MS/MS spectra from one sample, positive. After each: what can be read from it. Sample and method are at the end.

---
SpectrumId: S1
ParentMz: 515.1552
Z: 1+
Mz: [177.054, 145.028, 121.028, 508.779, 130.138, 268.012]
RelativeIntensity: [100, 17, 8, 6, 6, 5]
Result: Fragments: 177.054 C10H9O3+, 145.028 C9H5O2+, 121.028 C7H5O2+. Ion formula C26H27O11+; adduct and structure open. Estimated probability 0.99. tR 697 s.

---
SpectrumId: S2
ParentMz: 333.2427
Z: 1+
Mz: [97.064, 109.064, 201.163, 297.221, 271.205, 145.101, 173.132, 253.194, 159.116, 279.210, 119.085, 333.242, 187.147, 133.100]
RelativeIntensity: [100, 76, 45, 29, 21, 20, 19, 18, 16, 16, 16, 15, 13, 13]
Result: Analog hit: Testosterone | CC12CCC(=O)C=C1CCC1C2CCC2(C)C(O)CCC12 | [M+H]+ | delta +44.0262 | +C2H4O. So [M+H]+ of C21H32O3. The link is tentative. tR 698 s.

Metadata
Organism: Sorghum bicolor
MS platform: Orbitrap Fusion
Sample: material: root; method: HSS T3 reversed-phase LC, positive ESI, Orbitrap Fusion; strain: accession PI56
Data set: Sorghum Root Metabolomics
Accession: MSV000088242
